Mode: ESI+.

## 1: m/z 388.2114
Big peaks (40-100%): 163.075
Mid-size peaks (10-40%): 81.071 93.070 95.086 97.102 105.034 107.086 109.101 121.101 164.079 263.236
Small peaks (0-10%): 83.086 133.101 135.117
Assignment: The ion is C22H30NO5+. Estimated probability 0.98. It comes off at 320 s.
Fragment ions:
m/z 81.071 C6H9+
m/z 83.086 C6H11+
m/z 93.070 C7H9+
m/z 95.086 C7H11+
m/z 97.102 C7H13+
m/z 105.034 C7H5O+
m/z 107.086 C8H11+
m/z 109.101 C8H13+
m/z 135.117 C10H15+
m/z 163.075 C10H11O2+

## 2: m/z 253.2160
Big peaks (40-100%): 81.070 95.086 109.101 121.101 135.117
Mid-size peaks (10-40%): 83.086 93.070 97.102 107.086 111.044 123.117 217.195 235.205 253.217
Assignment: Level 3: related to FA 20:2, with -C4H8 (-56.0626 Da). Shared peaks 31, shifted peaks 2. Formula C16H28O2, [M+H]+. Likely change: C4H8 fewer (shorter chain). Treat the relationship as a lead only. It comes off at 320 s.
Fragment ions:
m/z 81.070 C6H9+
m/z 83.086 C6H11+
m/z 93.070 C7H9+
m/z 95.086 C7H11+
m/z 97.102 C7H13+
m/z 107.086 C8H11+
m/z 109.101 C8H13+
m/z 123.117 C9H15+
m/z 135.117 C10H15+
m/z 217.195 C16H25+
m/z 235.205 C16H27O+
m/z 253.217 precursor

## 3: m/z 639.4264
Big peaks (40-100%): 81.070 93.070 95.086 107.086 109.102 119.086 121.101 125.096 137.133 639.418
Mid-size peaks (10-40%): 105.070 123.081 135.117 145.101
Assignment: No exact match. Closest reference: carbenoxolone, CC1(C(=O)O)CCC2(C)CCC3(C)C(=CC(=O)C4C5(C)CCC(OC(=O)CCC(=O)O)C(C)(C)C5CCC43C)C2C1 ([M+H]+ 571.3629), shifted by +68.0626 (+C5H8). 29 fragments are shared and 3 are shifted. So [M+H]+ of C39H58O7. The link is tentative. It comes off at 322 s.
Fragment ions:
m/z 81.070 C6H9+
m/z 93.070 C7H9+
m/z 95.086 C7H11+
m/z 105.070 C8H9+
m/z 107.086 C8H11+
m/z 109.102 C8H13+
m/z 119.086 C9H11+
m/z 135.117 C10H15+
m/z 137.133 C10H17+
m/z 145.101 C11H13+

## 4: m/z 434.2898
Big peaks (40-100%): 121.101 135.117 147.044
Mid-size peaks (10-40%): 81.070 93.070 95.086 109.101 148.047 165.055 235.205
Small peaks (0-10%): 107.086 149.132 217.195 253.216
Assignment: Ion C25H40NO5+, likely [M+NH4]+ of C25H36O5; structure open. Estimated probability 0.98. It comes off at 322 s.
Fragment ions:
m/z 81.070 C6H9+
m/z 93.070 C7H9+
m/z 95.086 C7H11+
m/z 107.086 C8H11+
m/z 109.101 C8H13+
m/z 135.117 C10H15+
m/z 147.044 C9H7O2+
m/z 149.132 C11H17+
m/z 165.055 C9H9O3+
m/z 217.195 C16H25+
m/z 235.205 C16H27O+
m/z 253.216 C16H29O2+

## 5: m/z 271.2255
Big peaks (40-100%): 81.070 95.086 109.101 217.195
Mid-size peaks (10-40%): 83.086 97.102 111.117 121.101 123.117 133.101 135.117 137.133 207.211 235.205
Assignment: Level 3: related to the [M+H]+ ion of 8-hydroxy-8-(3-octyloxiran-2-yl)octanoic acid, CCCCCCCCC1OC1C(O)CCCCCCC(=O)O, with -C2H4O (-44.0262 Da). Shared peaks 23, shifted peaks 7. Ion C16H31O3+, neutral C16H30O3. The scaffold is a hypothesis. It comes off at 321 s.
Fragment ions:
m/z 81.070 C6H9+
m/z 83.086 C6H11+
m/z 95.086 C7H11+
m/z 97.102 C7H13+
m/z 109.101 C8H13+
m/z 111.117 C8H15+
m/z 123.117 C9H15+
m/z 135.117 C10H15+
m/z 137.133 C10H17+
m/z 207.211 C15H27+
m/z 217.195 C16H25+
m/z 235.205 C16H27O+

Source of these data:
Source given for the study: environmental samples
Acquired on: Q Exactive
Study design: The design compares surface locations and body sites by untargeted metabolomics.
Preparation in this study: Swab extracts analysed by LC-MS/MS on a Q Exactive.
Area: Driver
Material: car surface swab
Dataset: MS Human habitat Group 3
